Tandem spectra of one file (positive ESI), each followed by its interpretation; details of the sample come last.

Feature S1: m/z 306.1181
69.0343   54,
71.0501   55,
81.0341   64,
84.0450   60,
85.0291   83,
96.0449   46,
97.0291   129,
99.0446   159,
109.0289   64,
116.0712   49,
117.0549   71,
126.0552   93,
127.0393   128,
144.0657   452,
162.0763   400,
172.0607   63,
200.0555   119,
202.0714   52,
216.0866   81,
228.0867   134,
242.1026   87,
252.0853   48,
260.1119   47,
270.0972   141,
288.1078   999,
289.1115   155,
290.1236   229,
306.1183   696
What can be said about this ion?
Ion formula C12H20NO8+; adduct and structure open. It comes off at 2.1 min.
Annotated peaks: 306.1183 C12H20NO8+ precursor; 288.1078 C12H18NO7+ (loss of H2O); 270.0972 C12H16NO6+ (loss of 2 H2O); 242.1026 C11H16NO5+ (loss of CH2O2 + H2O); 228.0867 C10H14NO5+ (loss of C2H6O3); 216.0866 C9H14NO5+ (loss of C3H6O3); 202.0714 C8H12NO5+; 200.0555 C8H10NO5+; 172.0607 C7H10NO4+; 162.0763 C6H12NO4+; 144.0657 C6H10NO3+; 127.0393 C6H7O3+; 126.0552 C6H8NO2+; 117.0549 C5H9O3+; 116.0712 C5H10NO2+; 109.0289 C6H5O2+; 99.0446 C5H7O2+; 97.0291 C5H5O2+; 96.0449 C5H6NO+; 85.0291 C4H5O2+; 84.0450 C4H6NO+; 81.0341 C5H5O+; 71.0501 C4H7O+; 69.0343 C4H5O+

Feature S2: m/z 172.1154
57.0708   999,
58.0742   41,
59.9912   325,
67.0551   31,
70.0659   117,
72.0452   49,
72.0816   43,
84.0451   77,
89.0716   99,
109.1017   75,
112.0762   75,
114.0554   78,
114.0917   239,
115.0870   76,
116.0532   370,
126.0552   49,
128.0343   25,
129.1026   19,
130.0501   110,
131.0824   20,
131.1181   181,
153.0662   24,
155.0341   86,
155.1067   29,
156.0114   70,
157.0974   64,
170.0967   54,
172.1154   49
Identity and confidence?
Likely formula C9H17NS ([M+H]+, ion C9H18NS+). It comes off at 2.3 min.
Annotated peaks: 172.1154 C9H18NS+ precursor; 116.0532 C5H10NS+ (loss of C4H8); 109.1017 C8H13+ (loss of CH5NS); 72.0816 C4H10N+; 70.0659 C4H8N+; 59.9912 CH2NS+; 57.0708 C4H9+
Possible structures for C9H17NS [M+H]+ (probability): 0.15 CC(C)CCCCCN=C=S (in silico); 0.09 1-isothiocyanato-2,4,4-trimethylpentane, CC(CN=C=S)CC(C)(C)C; 0.07 2-isothiocyanato-2,4,4-trimethylpentane, CC(C)(C)CC(C)(C)N=C=S; 0.69 something else

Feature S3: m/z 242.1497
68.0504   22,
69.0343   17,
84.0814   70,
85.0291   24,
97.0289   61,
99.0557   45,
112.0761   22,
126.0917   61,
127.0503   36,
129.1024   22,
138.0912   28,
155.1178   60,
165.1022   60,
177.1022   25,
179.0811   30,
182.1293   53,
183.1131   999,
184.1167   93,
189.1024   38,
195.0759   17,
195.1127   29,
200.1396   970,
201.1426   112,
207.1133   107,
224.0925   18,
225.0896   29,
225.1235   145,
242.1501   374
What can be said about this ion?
Ion formula C11H20N3O3+; adduct and structure open. It comes off at 2.2 min.
Annotated peaks: 242.1501 C11H20N3O3+ precursor; 225.1235 C11H17N2O3+ (loss of NH3); 207.1133 C11H15N2O2+ (loss of H2O + NH3); 200.1396 C9H18N3O2+ (loss of C2H2O); 183.1131 C9H15N2O2+ (loss of C2H5NO); 182.1293 C9H16N3O+ (loss of C2H4O2); 165.1022 C9H13N2O+ (loss of C2H7NO2); 155.1178 C8H15N2O+ (loss of C3H5NO2); 126.0917 C7H12NO+; 99.0557 C4H7N2O+; 97.0289 C5H5O2+; 84.0814 C5H10N+

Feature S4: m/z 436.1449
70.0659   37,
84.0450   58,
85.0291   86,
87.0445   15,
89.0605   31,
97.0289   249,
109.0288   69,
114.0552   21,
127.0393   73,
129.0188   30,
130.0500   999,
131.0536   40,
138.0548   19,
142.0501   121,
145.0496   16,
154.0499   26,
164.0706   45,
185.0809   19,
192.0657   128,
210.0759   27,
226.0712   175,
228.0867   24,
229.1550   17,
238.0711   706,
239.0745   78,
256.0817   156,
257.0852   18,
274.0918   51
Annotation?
Ion formula C17H26NO12+; adduct and structure open. It comes off at 2.1 min.
Annotated peaks: 256.0817 C11H14NO6+; 238.0711 C11H12NO5+; 226.0712 C10H12NO5+; 192.0657 C10H10NO3+; 164.0706 C9H10NO2+; 142.0501 C6H8NO3+; 130.0500 C5H8NO3+; 127.0393 C6H7O3+; 109.0288 C6H5O2+; 97.0289 C5H5O2+; 85.0291 C4H5O2+; 84.0450 C4H6NO+

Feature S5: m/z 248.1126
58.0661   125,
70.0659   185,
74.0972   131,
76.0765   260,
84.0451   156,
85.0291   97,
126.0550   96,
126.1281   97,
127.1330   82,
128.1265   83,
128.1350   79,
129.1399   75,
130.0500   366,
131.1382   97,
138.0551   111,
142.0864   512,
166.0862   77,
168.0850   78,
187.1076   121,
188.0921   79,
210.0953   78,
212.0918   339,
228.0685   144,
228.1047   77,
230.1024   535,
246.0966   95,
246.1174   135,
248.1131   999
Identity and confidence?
Likely formula C10H17NO6 ([M+H]+, ion C10H18NO6+). It comes off at 2.0 min.
Annotated peaks: 248.1131 C10H18NO6+ precursor; 230.1024 C10H16NO5+ (loss of H2O); 212.0918 C10H14NO4+ (loss of 2 H2O); 188.0921 C8H14NO4+ (loss of C2H4O2); 166.0862 C9H12NO2+ (loss of CH6O4); 142.0864 C7H12NO2+; 138.0551 C7H8NO2+; 130.0500 C5H8NO3+; 126.1281 C8H16N+; 126.0550 C6H8NO2+; 85.0291 C4H5O2+; 84.0451 C4H6NO+; 76.0765 C3H10NO+; 74.0972 C4H12N+; 70.0659 C4H8N+; 58.0661 C3H8N+

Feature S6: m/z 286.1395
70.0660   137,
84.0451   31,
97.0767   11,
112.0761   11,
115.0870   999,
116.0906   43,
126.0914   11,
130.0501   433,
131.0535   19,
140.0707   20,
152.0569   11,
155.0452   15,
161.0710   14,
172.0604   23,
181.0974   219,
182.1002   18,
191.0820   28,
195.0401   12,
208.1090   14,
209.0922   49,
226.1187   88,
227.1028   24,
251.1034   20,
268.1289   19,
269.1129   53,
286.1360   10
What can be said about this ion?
Likely formula C12H19N3O5 ([M+H]+, ion C12H20N3O5+). It comes off at 2.0 min.
Annotated peaks: 226.1187 C10H16N3O3+ (loss of C2H4O2); 209.0922 C10H13N2O3+ (loss of C2H7NO2); 181.0974 C9H13N2O2+; 130.0501 C5H8NO3+; 115.0870 C5H11N2O+; 70.0660 C4H8N+
Possible structures for C12H19N3O5 [M+H]+ (probability): 0.16 CC(=O)NC(CCC(=O)NC1CCCNC1=O)C(=O)O (in silico); 0.84 something else

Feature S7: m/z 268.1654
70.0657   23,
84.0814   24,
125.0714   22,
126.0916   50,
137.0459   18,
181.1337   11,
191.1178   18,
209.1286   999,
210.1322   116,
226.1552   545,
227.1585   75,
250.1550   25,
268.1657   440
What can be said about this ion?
Likely formula C13H21N3O3 ([M+H]+, ion C13H22N3O3+). Likely class: Carboxylic acids and derivatives. It comes off at 2.1 min.
Annotated peaks: 268.1657 C13H22N3O3+ precursor; 226.1552 C11H20N3O2+ (loss of C2H2O); 209.1286 C11H17N2O2+ (loss of C2H5NO); 126.0916 C7H12NO+
Possible structures for C13H21N3O3 [M+H]+ (probability): 0.21 CC(=O)NCCCCC1NC(=O)C2CCCN2C1=O (in silico); 0.79 something else

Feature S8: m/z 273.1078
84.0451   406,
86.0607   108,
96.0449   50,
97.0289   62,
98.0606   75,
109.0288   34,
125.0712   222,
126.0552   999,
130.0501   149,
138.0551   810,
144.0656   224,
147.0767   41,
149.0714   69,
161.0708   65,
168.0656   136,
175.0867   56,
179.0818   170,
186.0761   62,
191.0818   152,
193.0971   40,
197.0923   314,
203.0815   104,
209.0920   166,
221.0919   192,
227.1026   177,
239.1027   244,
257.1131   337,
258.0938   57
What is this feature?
Best ion formula, uncertain: C11H17N2O6+. It comes off at 2.1 min.
Annotated peaks: 227.1026 C10H15N2O4+ (loss of CH2O2); 209.0920 C10H13N2O3+ (loss of CH2O2 + H2O); 197.0923 C9H13N2O3+ (loss of C2H4O3); 193.0971 C10H13N2O2+ (loss of CH4O4); 191.0818 C10H11N2O2+ (loss of CH6O4); 186.0761 C8H12NO4+ (loss of C3H5NO2); 179.0818 C9H11N2O2+ (loss of C2H6O4); 175.0867 C10H11N2O+ (loss of CH6O5); 168.0656 C8H10NO3+; 161.0708 C9H9N2O+; 149.0714 C8H9N2O+; 147.0767 C5H11N2O3+; 144.0656 C6H10NO3+; 138.0551 C7H8NO2+; 130.0501 C5H8NO3+; 126.0552 C6H8NO2+; 125.0712 C6H9N2O+; 98.0606 C5H8NO+; 97.0289 C5H5O2+; 96.0449 C5H6NO+; 86.0607 C4H8NO+; 84.0451 C4H6NO+

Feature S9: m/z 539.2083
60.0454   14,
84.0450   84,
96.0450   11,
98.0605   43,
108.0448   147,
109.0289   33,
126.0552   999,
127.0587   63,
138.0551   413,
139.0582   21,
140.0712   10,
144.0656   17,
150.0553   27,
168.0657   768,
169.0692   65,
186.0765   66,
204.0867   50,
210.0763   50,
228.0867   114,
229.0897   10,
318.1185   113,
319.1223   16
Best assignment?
Likely formula C21H34N2O14 ([M+H]+, ion C21H35N2O14+). It comes off at 2.0 min.
Annotated peaks: 318.1185 C13H20NO8+; 228.0867 C10H14NO5+; 210.0763 C10H12NO4+; 204.0867 C8H14NO5+; 186.0765 C8H12NO4+; 168.0657 C8H10NO3+; 138.0551 C7H8NO2+; 126.0552 C6H8NO2+; 108.0448 C6H6NO+; 98.0605 C5H8NO+; 84.0450 C4H6NO+
Possible structures for C21H34N2O14 [M+H]+ (probability): 0.12 (DAG)(NAM)-None, CC(=O)NC1C(OC2C(CO)OC(O)C(NC(C)=O)C2OC(C)C(=O)O)OC(COC(C)=O)C(O)C1O; 0.08 CC(=O)NC1C(O)OC(CO)C(OC2OC(COC(C)=O)C(O)C(OC(C)C(=O)O)C2NC(C)=O)C1O (in silico); 0.05 (NAG)(DAM)-None, CC(=O)NC1C(OC2C(COC(C)=O)OC(O)C(NC(C)=O)C2OC(C)C(=O)O)OC(CO)C(O)C1O; 0.75 something else

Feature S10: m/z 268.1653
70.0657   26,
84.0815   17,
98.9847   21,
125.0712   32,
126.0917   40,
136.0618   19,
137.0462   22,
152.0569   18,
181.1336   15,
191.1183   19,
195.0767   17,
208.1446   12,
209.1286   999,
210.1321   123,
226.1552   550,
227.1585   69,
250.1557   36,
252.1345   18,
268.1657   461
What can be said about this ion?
Likely formula C13H21N3O3 ([M+H]+, ion C13H22N3O3+). It comes off at 2.2 min.
Annotated peaks: 268.1657 C13H22N3O3+ precursor; 226.1552 C11H20N3O2+ (loss of C2H2O); 209.1286 C11H17N2O2+ (loss of C2H5NO); 126.0917 C7H12NO+
Possible structures for C13H21N3O3 [M+H]+ (probability): 0.21 CC(=O)NCCCCC1NC(=O)C2CCCN2C1=O (in silico); 0.79 something else

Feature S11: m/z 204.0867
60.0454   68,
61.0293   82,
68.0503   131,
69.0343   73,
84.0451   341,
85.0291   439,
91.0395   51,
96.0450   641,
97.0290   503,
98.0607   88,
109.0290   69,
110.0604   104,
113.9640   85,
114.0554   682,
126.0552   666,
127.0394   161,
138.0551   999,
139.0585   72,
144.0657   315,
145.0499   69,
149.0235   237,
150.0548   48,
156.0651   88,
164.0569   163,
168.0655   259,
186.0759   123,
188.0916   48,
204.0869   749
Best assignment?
Ion formula C8H14NO5+; adduct and structure open. It comes off at 2.2 min.
Annotated peaks: 204.0869 C8H14NO5+ precursor; 186.0759 C8H12NO4+ (loss of H2O); 168.0655 C8H10NO3+ (loss of 2 H2O); 164.0569 C5H10NO5+ (loss of C3H4); 156.0651 C7H10NO3+ (loss of CH4O2); 150.0548 C8H8NO2+ (loss of 3 H2O); 145.0499 C6H9O4+ (loss of C2H5NO); 144.0657 C6H10NO3+ (loss of C2H4O2); 138.0551 C7H8NO2+ (loss of CH6O3); 127.0394 C6H7O3+ (loss of C2H7NO2); 126.0552 C6H8NO2+ (loss of C2H6O3); 114.0554 C5H8NO2+ (loss of C3H6O3); 110.0604 C6H8NO+ (loss of C2H6O4); 109.0290 C6H5O2+ (loss of C2H9NO3); 98.0607 C5H8NO+; 97.0290 C5H5O2+; 96.0450 C5H6NO+; 91.0395 C3H7O3+; 85.0291 C4H5O2+; 84.0451 C4H6NO+; 69.0343 C4H5O+; 68.0503 C4H6N+; 61.0293 C2H5O2+; 60.0454 C2H6NO+

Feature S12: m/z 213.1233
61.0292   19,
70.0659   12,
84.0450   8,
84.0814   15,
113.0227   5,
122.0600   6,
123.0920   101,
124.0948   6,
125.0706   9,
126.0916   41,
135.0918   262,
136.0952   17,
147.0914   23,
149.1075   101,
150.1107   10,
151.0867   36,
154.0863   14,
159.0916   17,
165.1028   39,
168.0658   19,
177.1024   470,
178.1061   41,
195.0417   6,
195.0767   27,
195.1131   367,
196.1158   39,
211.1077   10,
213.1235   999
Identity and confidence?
Likely formula C10H16N2O3 ([M+H]+, ion C10H17N2O3+). It comes off at 2.2 min.
Annotated peaks: 213.1235 C10H17N2O3+ precursor; 195.1131 C10H15N2O2+ (loss of H2O); 177.1024 C10H13N2O+ (loss of 2 H2O); 165.1028 C9H13N2O+ (loss of CH4O2); 151.0867 C8H11N2O+ (loss of C2H6O2); 149.1075 C9H13N2+ (loss of CH2O2 + H2O); 147.0914 C9H11N2+ (loss of CH6O3); 135.0918 C8H11N2+ (loss of C2H6O3); 126.0916 C7H12NO+ (loss of C3H5NO2); 123.0920 C7H11N2+ (loss of C3H6O3); 61.0292 C2H5O2+
Possible structures for C10H16N2O3 [M+H]+ (probability): 0.08 Cc1cnc(C)c(CC(O)C(O)CO)n1 (in silico); 0.07 4-(5,6-dimethylpyrazin-2-yl)butane-1,2,3-triol, Cc1ncc(CC(O)C(O)CO)nc1C; 0.04 Cc1cnc(CC(O)C(O)CO)c(C)n1 (in silico); 0.81 something else

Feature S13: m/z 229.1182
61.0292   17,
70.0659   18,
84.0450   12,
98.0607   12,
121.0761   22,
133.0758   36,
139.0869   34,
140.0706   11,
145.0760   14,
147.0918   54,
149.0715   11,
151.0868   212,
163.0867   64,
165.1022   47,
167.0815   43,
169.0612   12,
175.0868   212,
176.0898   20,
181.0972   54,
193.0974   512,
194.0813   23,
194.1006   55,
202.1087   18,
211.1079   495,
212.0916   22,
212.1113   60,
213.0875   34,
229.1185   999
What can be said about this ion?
Likely formula C10H16N2O4 ([M+H]+, ion C10H17N2O4+). Likely class: Diazines. It comes off at 2.1 min.
Annotated peaks: 229.1185 C10H17N2O4+ precursor; 213.0875 C9H13N2O4+ (loss of CH4); 212.0916 C10H14NO4+ (loss of NH3); 211.1079 C10H15N2O3+ (loss of H2O); 194.0813 C10H12NO3+ (loss of H2O + NH3); 193.0974 C10H13N2O2+ (loss of 2 H2O); 181.0972 C9H13N2O2+ (loss of CH4O2); 175.0868 C10H11N2O+ (loss of 3 H2O); 167.0815 C8H11N2O2+ (loss of C2H6O2); 165.1022 C9H13N2O+ (loss of CH2O2 + H2O); 163.0867 C9H11N2O+ (loss of CH6O3); 151.0868 C8H11N2O+ (loss of C2H6O3); 147.0918 C9H11N2+ (loss of CH6O4); 139.0869 C7H11N2O+ (loss of C3H6O3); 133.0758 C8H9N2+ (loss of C2H8O4); 121.0761 C7H9N2+

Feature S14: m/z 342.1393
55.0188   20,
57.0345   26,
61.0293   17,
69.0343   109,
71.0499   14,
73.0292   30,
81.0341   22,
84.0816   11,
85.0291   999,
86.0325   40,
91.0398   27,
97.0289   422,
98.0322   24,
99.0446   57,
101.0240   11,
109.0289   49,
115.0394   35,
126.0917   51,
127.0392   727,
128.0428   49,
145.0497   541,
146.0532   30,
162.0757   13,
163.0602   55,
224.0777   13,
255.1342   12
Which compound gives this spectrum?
Ion formula C12H24NO10+; adduct and structure open. It comes off at 2.2 min.
Annotated peaks: 163.0602 C6H11O5+; 145.0497 C6H9O4+; 127.0392 C6H7O3+; 109.0289 C6H5O2+; 99.0446 C5H7O2+; 97.0289 C5H5O2+; 85.0291 C4H5O2+; 69.0343 C4H5O+

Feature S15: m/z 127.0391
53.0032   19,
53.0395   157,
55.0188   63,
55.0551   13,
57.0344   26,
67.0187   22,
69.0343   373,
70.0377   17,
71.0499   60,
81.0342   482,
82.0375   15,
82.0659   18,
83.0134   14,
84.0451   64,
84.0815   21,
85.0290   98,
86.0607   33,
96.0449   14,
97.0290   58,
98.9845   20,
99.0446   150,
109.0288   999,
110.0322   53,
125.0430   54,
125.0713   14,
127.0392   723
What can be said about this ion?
Ion formula C6H7O3+; adduct and structure open. It comes off at 2.2 min.
Annotated peaks: 127.0392 C6H7O3+ precursor; 109.0288 C6H5O2+ (loss of H2O); 99.0446 C5H7O2+ (loss of CO); 97.0290 C5H5O2+ (loss of CH2O); 85.0290 C4H5O2+ (loss of C2H2O); 81.0342 C5H5O+ (loss of CH2O2); 71.0499 C4H7O+ (loss of C2O2); 69.0343 C4H5O+ (loss of C2H2O2); 55.0188 C3H3O+ (loss of C3H4O2); 53.0395 C4H5+ (loss of C2H2O3)

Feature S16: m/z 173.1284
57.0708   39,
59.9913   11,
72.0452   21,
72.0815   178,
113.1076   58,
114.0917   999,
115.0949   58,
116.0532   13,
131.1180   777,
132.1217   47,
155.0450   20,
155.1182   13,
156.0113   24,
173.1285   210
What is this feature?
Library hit: N-(4-acetamidobutyl)acetamide; C8H16N2O2; [M+H]+; CC(=O)NCCCCNC(C)=O. It comes off at 1.9 min.
Annotated peaks: 173.1285 C8H17N2O2+ precursor; 155.1182 C8H15N2O+ (loss of H2O); 131.1180 C6H15N2O+ (loss of C2H2O); 114.0917 C6H12NO+ (piece *CCCCNC(C)=O); 113.1076 C6H13N2+ (loss of C2H4O2); 72.0815 C4H10N+; 72.0452 C3H6NO+

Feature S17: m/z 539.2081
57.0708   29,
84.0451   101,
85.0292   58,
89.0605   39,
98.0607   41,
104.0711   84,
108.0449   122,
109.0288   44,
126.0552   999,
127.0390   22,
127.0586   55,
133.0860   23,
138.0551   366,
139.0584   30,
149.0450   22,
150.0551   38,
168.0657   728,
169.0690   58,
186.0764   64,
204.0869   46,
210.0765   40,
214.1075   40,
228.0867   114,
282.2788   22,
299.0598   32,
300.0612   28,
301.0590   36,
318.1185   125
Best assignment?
Likely formula C21H34N2O14 ([M+H]+, ion C21H35N2O14+). It comes off at 2.2 min.
Annotated peaks: 318.1185 C13H20NO8+; 228.0867 C10H14NO5+; 214.1075 C10H16NO4+; 210.0765 C10H12NO4+; 204.0869 C8H14NO5+; 186.0764 C8H12NO4+; 168.0657 C8H10NO3+; 138.0551 C7H8NO2+; 126.0552 C6H8NO2+; 109.0288 C6H5O2+; 108.0449 C6H6NO+; 104.0711 C4H10NO2+; 98.0607 C5H8NO+; 85.0292 C4H5O2+; 84.0451 C4H6NO+
Possible structures for C21H34N2O14 [M+H]+ (probability): 0.12 (DAG)(NAM)-None, CC(=O)NC1C(OC2C(CO)OC(O)C(NC(C)=O)C2OC(C)C(=O)O)OC(COC(C)=O)C(O)C1O; 0.08 CC(=O)NC1C(O)OC(CO)C(OC2OC(COC(C)=O)C(O)C(OC(C)C(=O)O)C2NC(C)=O)C1O (in silico); 0.05 (NAG)(DAM)-None, CC(=O)NC1C(OC2C(COC(C)=O)OC(O)C(NC(C)=O)C2OC(C)C(=O)O)OC(CO)C(O)C1O; 0.75 something else

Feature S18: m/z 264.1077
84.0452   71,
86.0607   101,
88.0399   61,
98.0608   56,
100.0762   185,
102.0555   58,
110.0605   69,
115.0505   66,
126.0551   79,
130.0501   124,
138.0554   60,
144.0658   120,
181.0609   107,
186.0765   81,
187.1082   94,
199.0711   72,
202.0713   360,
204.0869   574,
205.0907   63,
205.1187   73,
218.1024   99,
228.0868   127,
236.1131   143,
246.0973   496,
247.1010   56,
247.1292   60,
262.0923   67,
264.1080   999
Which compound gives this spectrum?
Ion formula C10H18NO7+; adduct and structure open. It comes off at 2.1 min.
Annotated peaks: 264.1080 C10H18NO7+ precursor; 246.0973 C10H16NO6+ (loss of H2O); 236.1131 C9H18NO6+ (loss of CO); 228.0868 C10H14NO5+ (loss of 2 H2O); 218.1024 C9H16NO5+ (loss of CH2O2); 204.0869 C8H14NO5+ (loss of C2H4O2); 202.0713 C8H12NO5+ (loss of C2H6O2); 186.0765 C8H12NO4+ (loss of C2H6O3); 144.0658 C6H10NO3+; 138.0554 C7H8NO2+; 130.0501 C5H8NO3+; 126.0551 C6H8NO2+; 110.0605 C6H8NO+; 102.0555 C4H8NO2+; 100.0762 C5H10NO+; 98.0608 C5H8NO+; 88.0399 C3H6NO2+; 86.0607 C4H8NO+; 84.0452 C4H6NO+

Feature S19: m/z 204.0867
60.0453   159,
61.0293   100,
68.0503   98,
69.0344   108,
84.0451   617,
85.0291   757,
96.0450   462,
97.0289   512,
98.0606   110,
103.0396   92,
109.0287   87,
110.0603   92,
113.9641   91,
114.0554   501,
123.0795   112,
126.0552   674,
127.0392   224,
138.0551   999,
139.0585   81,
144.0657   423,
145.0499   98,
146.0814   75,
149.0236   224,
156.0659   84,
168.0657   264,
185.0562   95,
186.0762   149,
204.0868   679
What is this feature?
Ion formula C8H14NO5+; adduct and structure open. It comes off at 2.1 min.
Annotated peaks: 204.0868 C8H14NO5+ precursor; 186.0762 C8H12NO4+ (loss of H2O); 168.0657 C8H10NO3+ (loss of 2 H2O); 156.0659 C7H10NO3+ (loss of CH4O2); 146.0814 C6H12NO3+ (loss of C2H2O2); 145.0499 C6H9O4+ (loss of C2H5NO); 144.0657 C6H10NO3+ (loss of C2H4O2); 138.0551 C7H8NO2+ (loss of CH6O3); 127.0392 C6H7O3+ (loss of C2H7NO2); 126.0552 C6H8NO2+ (loss of C2H6O3); 114.0554 C5H8NO2+ (loss of C3H6O3); 110.0603 C6H8NO+ (loss of C2H6O4); 109.0287 C6H5O2+ (loss of C2H9NO3); 103.0396 C4H7O3+; 98.0606 C5H8NO+; 97.0289 C5H5O2+; 96.0450 C5H6NO+; 85.0291 C4H5O2+; 84.0451 C4H6NO+; 69.0344 C4H5O+; 68.0503 C4H6N+; 61.0293 C2H5O2+; 60.0453 C2H6NO+

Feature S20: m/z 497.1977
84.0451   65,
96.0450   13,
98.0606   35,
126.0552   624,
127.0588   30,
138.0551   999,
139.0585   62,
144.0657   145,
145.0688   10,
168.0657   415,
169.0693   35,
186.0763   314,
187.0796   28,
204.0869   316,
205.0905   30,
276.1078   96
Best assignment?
[M+H]+ of (NAG)(NAM)-None (C19H32N2O13); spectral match. C1(CO)OC(OC2C(CO)OC(O)C(NC(C)=O)C2OC(C)C(=O)O)C(NC(C)=O)C(O)C1O. It comes off at 2.1 min.
Annotated peaks: 276.1078 C11H18NO7+ (piece *C1C(CO)OC(O)C(NC(C)=O)C1OC(C)C(=O)O); 204.0869 C8H14NO5+ HexNAc oxonium; 186.0763 C8H12NO4+; 168.0657 C8H10NO3+; 144.0657 C6H10NO3+; 138.0551 C7H8NO2+; 126.0552 C6H8NO2+; 98.0606 C5H8NO+; 84.0451 C4H6NO+

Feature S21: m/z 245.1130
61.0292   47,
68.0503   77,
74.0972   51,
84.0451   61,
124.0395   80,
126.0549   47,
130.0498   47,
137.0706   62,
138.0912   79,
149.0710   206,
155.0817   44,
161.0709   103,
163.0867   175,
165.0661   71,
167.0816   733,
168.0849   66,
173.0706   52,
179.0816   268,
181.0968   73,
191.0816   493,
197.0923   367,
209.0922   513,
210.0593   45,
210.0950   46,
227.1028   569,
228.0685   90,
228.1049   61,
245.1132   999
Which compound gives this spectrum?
Likely formula C10H16N2O5 ([M+H]+, ion C10H17N2O5+). It comes off at 1.9 min.
Annotated peaks: 245.1132 C10H17N2O5+ precursor; 227.1028 C10H15N2O4+ (loss of H2O); 209.0922 C10H13N2O3+ (loss of 2 H2O); 197.0923 C9H13N2O3+ (loss of CH4O2); 191.0816 C10H11N2O2+ (loss of 3 H2O); 181.0968 C9H13N2O2+ (loss of CH2O2 + H2O); 179.0816 C9H11N2O2+ (loss of CH6O3); 173.0706 C10H9N2O+ (loss of H8O4); 167.0816 C8H11N2O2+ (loss of C2H6O3); 165.0661 C8H9N2O2+ (loss of C2H8O3); 163.0867 C9H11N2O+ (loss of CH6O4); 161.0709 C9H9N2O+ (loss of CH8O4); 155.0817 C7H11N2O2+ (loss of C3H6O3); 149.0710 C8H9N2O+ (loss of C2H8O4); 138.0912 C8H12NO+; 137.0706 C7H9N2O+; 130.0498 C5H8NO3+; 126.0549 C6H8NO2+; 124.0395 C6H6NO2+; 84.0451 C4H6NO+; 74.0972 C4H12N+; 68.0503 C4H6N+; 61.0292 C2H5O2+

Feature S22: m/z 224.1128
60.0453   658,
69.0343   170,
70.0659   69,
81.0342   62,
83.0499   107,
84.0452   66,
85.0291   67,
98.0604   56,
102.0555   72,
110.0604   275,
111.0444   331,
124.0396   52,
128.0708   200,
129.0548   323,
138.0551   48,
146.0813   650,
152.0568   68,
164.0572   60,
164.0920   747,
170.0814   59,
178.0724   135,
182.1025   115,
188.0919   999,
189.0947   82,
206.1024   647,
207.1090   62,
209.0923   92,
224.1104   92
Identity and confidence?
Likely formula C8H17NO6 ([M+H]+, ion C8H18NO6+). Likely class: Organooxygen compounds. It comes off at 2.0 min.
Annotated peaks: 206.1024 C8H16NO5+ (loss of H2O); 188.0919 C8H14NO4+ (loss of 2 H2O); 182.1025 C6H16NO5+ (loss of C2H2O); 178.0724 C6H12NO5+ (loss of C2H6O); 170.0814 C8H12NO3+ (loss of 3 H2O); 164.0920 C6H14NO4+ (loss of C2H4O2); 152.0568 C4H10NO5+ (loss of C4H8O); 146.0813 C6H12NO3+ (loss of C2H6O3); 138.0551 C7H8NO2+ (loss of CH10O4); 129.0548 C6H9O3+ (loss of C2H9NO3); 128.0708 C6H10NO2+ (loss of C2H8O4); 124.0396 C6H6NO2+; 111.0444 C6H7O2+; 110.0604 C6H8NO+; 102.0555 C4H8NO2+; 98.0604 C5H8NO+; 85.0291 C4H5O2+; 84.0452 C4H6NO+; 83.0499 C5H7O+; 81.0342 C5H5O+; 70.0659 C4H8N+; 69.0343 C4H5O+; 60.0453 C2H6NO+
Possible structures for C8H17NO6 [M+H]+ (probability): 0.45 N-(1,3,4,5,6-pentahydroxyhexan-2-yl)acetamide, CC(=O)NC(CO)C(O)C(O)C(O)CO; 0.10 N-[(2S,3R,4R,5R)-2,3,4,5,6-pentahydroxyhexyl]acetamide, CC(=O)NCC(O)C(O)C(O)C(O)CO; 0.04 CC(=O)NC(CO)C(O)C(CO)OCO; 0.41 something else

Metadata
Species: Streptomyces nojiriensis
Instrument: Q Exactive HF
Genome: CP071139
Genotype: wild type
Material: culture extract
Strain: JCM 3382
Data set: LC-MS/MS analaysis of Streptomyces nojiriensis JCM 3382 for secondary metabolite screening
